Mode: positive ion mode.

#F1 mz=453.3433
83.086|2.9 = C6H11+
100.112|34.8 = C6H14N+
111.044|2.7 = C6H7O2+
127.087|2.1 = C6H11N2O+
128.071|3.8 = C6H10NO2+
139.086|3.8 = C7H11N2O+
182.154|11.5 = C11H20NO+
209.165|33.8 = C12H21N2O+
210.149|29.3 = C12H20NO2+
226.191|12.5 = C12H24N3O+
227.175|2.1 = C12H23N2O2+
228.159|2.6 = C12H22NO3+
326.280|5.7 = C18H36N3O2+
335.244|1.6 = C18H31N4O2+
336.228|10.6 = C18H30N3O3+
417.322|2.2 = C24H41N4O2+ (2 H2O lost)
435.333|36.4 = C24H43N4O3+ (H2O lost)
453.343|100.0 = C24H45N4O4+ (precursor)
Assignment: The ion is C24H45N4O4+. Class: Lactams. Retention 4.7 min.

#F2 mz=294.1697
100.112|100.0 = C6H14N+
103.055|4.3 = C8H7+
131.049|4.0 = C9H7O+
146.118|27.4 = C7H16NO2+
294.170|46.6 = C16H24NO4+ (precursor)
Assignment: The ion is C16H24NO4+. Retention 4.8 min.

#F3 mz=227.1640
85.065|10.8 = C5H9O+
93.070|14.5 = C7H9+
95.086|11.9 = C7H11+
99.044|21.8 = C5H7O2+
99.081|15.0
107.086|18.4 = C8H11+
109.101|100.0 = C8H13+
121.101|16.6 = C9H13+
123.081|45.7 = C8H11O+
125.096|44.2
127.112|30.4 = C8H15O+
133.101|22.1 = C10H13+ (C3H10O3 lost)
135.080|11.1
149.132|14.9 = C11H17+ (C2H6O3 lost)
151.112|50.4 = C10H15O+ (C3H8O2 lost)
173.132|15.3 = C13H17+ (3 H2O lost)
191.143|18.7 = C13H19O+ (2 H2O lost)
209.153|37.7 = C13H21O2+ (H2O lost)
Assignment: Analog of 7-methylidene-10-oxo-4-propan-2-ylundec-5-enoic acid (C=C(C=CC(CCC(=O)O)C(C)C)CCC(C)=O); mass difference -26.0157, -C2H2. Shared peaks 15, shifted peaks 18. That gives C13H22O3 ([M+H]+). The link is tentative. Retention 4.9 min.

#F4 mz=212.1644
79.055|14.4 = C6H7+
81.058|8.1
81.070|36.9 = C6H9+
85.065|7.2 = C5H9O+
86.072|14.8
94.066|7.6 = C6H8N+
96.081|46.8 = C6H10N+
97.089|93.9
99.081|6.7 = C6H11O+
112.076|9.3 = C6H10NO+
112.112|5.0 = C7H14N+
114.092|100.0 = C6H12NO+ (C6H10O lost)
134.096|6.6 = C9H12N+ (C3H10O2 lost)
152.107|18.0 = C9H14NO+ (C3H8O lost)
177.151|6.8
194.117|5.6
194.153|72.0 = C12H20NO+ (H2O lost)
212.161|68.2
Assignment: The ion is C12H22NO2+. Retention 4.9 min.

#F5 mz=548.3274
87.045|10.2 = C4H7O2+
89.060|100.0 = C4H9O2+
117.055|19.8 = C5H9O3+
131.070|4.1 = C6H11O3+
133.086|67.6 = C6H13O3+
161.081|3.3
177.112|16.6 = C8H17O4+
205.107|9.4 = C9H17O5+
221.138|3.2
503.306|4.5 = C22H47O12+ (CH3NO lost)
Assignment: Ion C23H50NO13+, likely [M+NH4]+ of C23H46O13; structure open. Class: Carboxylic acids and derivatives. Retention 4.9 min.
Structure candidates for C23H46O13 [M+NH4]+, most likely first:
O=C(O)CCOCCOCCOCCOCCOCCOCCOCCOCCOCCOCCO (20%)
COC(=O)COCCOCCOCCOCCOCCOCCOCCOCCOCCOCCO (12%)
O=COCCOCCOCCOCCOCCOCCOCCOCCOCCOCCOCCO (in silico) (11%)
something else (57%)

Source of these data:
Source given for the study: environmental samples
Mass spectrometer: Q Exactive
Material: seawater dissolved organic matter
Extract: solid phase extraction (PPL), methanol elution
Setting: nearshore
Depth (m): 14
Method: C18 reverse phase, Q Exactive
Title: DOM samples from Aruba 2019
Tags: dissolved organic matter
Repository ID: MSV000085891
